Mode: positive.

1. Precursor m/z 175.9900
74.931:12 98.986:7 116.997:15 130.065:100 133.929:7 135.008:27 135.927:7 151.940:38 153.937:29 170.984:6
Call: No annotation. Eluted at 410 s.

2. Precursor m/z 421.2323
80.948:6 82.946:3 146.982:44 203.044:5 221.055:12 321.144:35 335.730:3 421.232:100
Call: Ion C18H39NaO7P+, likely [M+Na]+ of C18H39O7P; structure open. Likely class: Organic phosphoric acids and derivatives. Estimated probability 0.99. Eluted at 385 s.
Assigned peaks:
  421.232 C18H39NaO7P+ (precursor)
  321.144 C12H27NaO6P+
  221.055 C6H15NaO5P+
  203.044 C6H13NaO4P+
  146.982 C2H5NaO4P+
Chance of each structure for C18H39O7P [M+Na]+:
  Tri(butoxyethyl)phosphate, CCCCOCCOP(=O)(OCCOCCCC)OCCOCCCC 17%
  not listed 83%

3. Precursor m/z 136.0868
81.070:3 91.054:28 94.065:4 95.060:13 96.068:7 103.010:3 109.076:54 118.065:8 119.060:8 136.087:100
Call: Composition C7H10N3+; not identified further. Estimated probability 1.00. Eluted at 504 s.
Assigned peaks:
  136.087 C7H10N3+ (precursor)
  119.060 C7H7N2+
  109.076 C6H9N2+
  95.060 C5H7N2+
  94.065 C6H8N+
  81.070 C6H9+

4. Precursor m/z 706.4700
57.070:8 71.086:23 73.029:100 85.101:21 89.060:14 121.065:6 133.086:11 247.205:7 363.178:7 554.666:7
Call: Ion C36H68NO12+, likely [M+NH4]+ of C36H64O12; structure open. Estimated probability 0.91. Eluted at 428 s.
Assigned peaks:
  247.205 C17H27O+
  133.086 C6H13O3+
  121.065 C8H9O+
  89.060 C4H9O2+
  85.101 C6H13+
  73.029 C3H5O2+
  71.086 C5H11+
  57.070 C4H9+
Chance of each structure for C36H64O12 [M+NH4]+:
  CCCCCCCCCc1ccc(OCCOCCOCCOCCOCCOCCOCCOCCOCCOCCOC=O)cc1 (in silico) 15%
  CCCCCCCCCc1ccc(OCCOCCOCCOCCOCCOCCOCCOCCOCCOCC(=O)OC)cc1 8%
  CCCCCCCCCc1ccc(OCCOCCOCCOCCOCCOCCOCCOCCOCCOCCC(=O)O)cc1 7%
  not listed 70%

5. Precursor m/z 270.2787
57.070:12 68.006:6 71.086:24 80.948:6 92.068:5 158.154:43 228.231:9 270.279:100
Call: Ion C17H36NO+, likely [M+H]+ of C17H35NO; structure open. Estimated probability 0.95. Eluted at 461 s.
Assigned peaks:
  270.279 C17H36NO+ (precursor)
  158.154 C9H20NO+
  71.086 C5H11+
  57.070 C4H9+
Chance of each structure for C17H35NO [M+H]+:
  N,N-bis(2-ethylhexyl)formamide, CCCCC(CC)CN(C=O)CC(CC)CCCC 28%
  N,N-dioctylformamide, CCCCCCCCN(C=O)CCCCCCCC 6%
  N-octylnonanamide, CCCCCCCCNC(=O)CCCCCCCC 4%
  not listed 62%

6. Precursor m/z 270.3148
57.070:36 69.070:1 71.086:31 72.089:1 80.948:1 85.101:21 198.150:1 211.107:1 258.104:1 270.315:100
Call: Composition C18H40N+; not identified further. Likely class: Organonitrogen compounds. Estimated probability 1.00. Eluted at 411 s.
Assigned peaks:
  270.315 C18H40N+ (precursor)
  85.101 C6H13+
  71.086 C5H11+
  57.070 C4H9+

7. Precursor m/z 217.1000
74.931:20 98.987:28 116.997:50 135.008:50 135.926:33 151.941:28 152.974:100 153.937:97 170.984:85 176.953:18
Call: Not annotated. Eluted at 408 s.

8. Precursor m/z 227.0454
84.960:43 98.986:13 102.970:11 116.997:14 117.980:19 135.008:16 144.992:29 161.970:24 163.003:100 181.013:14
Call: Unknown. Eluted at 407 s.

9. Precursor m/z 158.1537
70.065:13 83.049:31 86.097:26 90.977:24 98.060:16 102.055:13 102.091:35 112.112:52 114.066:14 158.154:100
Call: Ion C9H20NO+, likely [M+H]+ of C9H19NO; structure open. Estimated probability 0.91. Eluted at 550 s.
Assigned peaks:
  158.154 C9H20NO+ (precursor)
  112.112 C7H14N+
  102.091 C5H12NO+
  86.097 C5H12N+
  83.049 C5H7O+
  70.065 C4H8N+

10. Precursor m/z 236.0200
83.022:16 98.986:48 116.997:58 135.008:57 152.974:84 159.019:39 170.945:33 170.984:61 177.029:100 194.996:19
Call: No annotation. Eluted at 381 s.

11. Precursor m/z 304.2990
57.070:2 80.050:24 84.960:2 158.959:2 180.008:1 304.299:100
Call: Composition C21H38N+; not identified further. Likely class: Pyridines and derivatives. Estimated probability 1.00. Eluted at 404 s.
Assigned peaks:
  304.299 C21H38N+ (precursor)
  80.050 C5H6N+
  57.070 C4H9+

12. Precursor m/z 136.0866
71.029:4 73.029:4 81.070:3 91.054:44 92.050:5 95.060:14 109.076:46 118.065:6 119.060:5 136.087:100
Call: Composition C7H10N3+; not identified further. Estimated probability 1.00. Eluted at 474 s.
Assigned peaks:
  136.087 C7H10N3+ (precursor)
  119.060 C7H7N2+
  109.076 C6H9N2+
  95.060 C5H7N2+
  92.050 C6H6N+
  81.070 C6H9+

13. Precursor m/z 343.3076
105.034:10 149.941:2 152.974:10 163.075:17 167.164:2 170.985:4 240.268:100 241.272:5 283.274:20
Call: No annotation. Eluted at 399 s.

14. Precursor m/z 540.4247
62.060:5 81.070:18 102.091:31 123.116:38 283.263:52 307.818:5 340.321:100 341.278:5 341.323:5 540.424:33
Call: Ion C31H58NO6+, likely [M+H]+ of C31H57NO6; structure open. Likely class: Fatty Acyls. Estimated probability 0.94. Eluted at 416 s.
Assigned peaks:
  540.424 C31H58NO6+ (precursor)
  340.321 C21H42NO2+
  283.263 C18H35O2+
  123.116 C9H15+
  102.091 C5H12NO+
  81.070 C6H9+
  62.060 C2H8NO+
Chance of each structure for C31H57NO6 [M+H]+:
  CCCCCCCCCCCCCCCC(=O)OCCN1C(C)(C)CC(OC(=O)CCC(=O)O)CC1(C)C (in silico) 23%
  not listed 77%

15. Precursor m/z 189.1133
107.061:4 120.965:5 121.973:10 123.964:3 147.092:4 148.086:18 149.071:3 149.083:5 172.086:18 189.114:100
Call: Composition C10H13N4+; not identified further. Estimated probability 1.00. Eluted at 560 s.
Assigned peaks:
  189.114 C10H13N4+ (precursor)
  172.086 C10H10N3+
  149.083 C7H9N4+
  148.086 C8H10N3+
  147.092 C9H11N2+
  107.061 C6H7N2+

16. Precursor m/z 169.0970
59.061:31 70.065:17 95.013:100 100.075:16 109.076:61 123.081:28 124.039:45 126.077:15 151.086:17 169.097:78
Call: Ion C8H13N2O2+, likely [M+H]+ of C8H12N2O2; structure open. Estimated probability 0.91. Eluted at 507 s.
Assigned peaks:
  169.097 C8H13N2O2+ (precursor)
  151.086 C8H11N2O+
  124.039 C6H6NO2+
  109.076 C6H9N2+
  100.075 C5H10NO+
  95.013 C5H3O2+
  70.065 C4H8N+
  59.061 C2H7N2+
Chance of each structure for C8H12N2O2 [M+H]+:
  N-(3-aminopropyl)furan-2-carboxamide, NCCCNC(=O)c1ccco1 49%
  not listed 51%

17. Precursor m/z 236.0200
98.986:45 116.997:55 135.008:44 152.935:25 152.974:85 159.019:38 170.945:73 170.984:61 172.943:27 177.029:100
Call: No annotation. Eluted at 411 s.

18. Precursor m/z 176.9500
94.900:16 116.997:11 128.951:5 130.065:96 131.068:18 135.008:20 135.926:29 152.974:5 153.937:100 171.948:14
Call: Unassigned. Eluted at 425 s.

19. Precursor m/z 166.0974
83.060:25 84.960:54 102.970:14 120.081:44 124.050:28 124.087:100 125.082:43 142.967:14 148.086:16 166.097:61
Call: Ion C8H12N3O+, likely [M+H]+ of C8H11N3O; structure open. Estimated probability 0.96. Eluted at 491 s.
Assigned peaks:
  166.097 C8H12N3O+ (precursor)
  148.086 C8H10N3+
  124.087 C6H10N3+
  124.050 C5H6N3O+
  83.060 C4H7N2+
Chance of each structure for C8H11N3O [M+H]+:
  CC(=O)Nc1cc(C)cc(N)n1 (in silico) 5%
  CC(=O)Nc1ccc(C)c(N)n1 (in silico) 3%
  CC(=O)Nc1nc(N)ccc1C (in silico) 3%
  not listed 89%

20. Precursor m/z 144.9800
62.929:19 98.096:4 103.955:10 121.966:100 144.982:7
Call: Unassigned. Eluted at 536 s.

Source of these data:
Organism: Homo sapiens
Acquired on: Q Exactive
Preparation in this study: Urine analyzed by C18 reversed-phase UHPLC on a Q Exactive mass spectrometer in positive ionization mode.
Clinical group: type 1 diabetes
Method: C18 RP-UHPLC positive mode, Q Exactive
Material: urine
Study: SEED Grants - - Urine
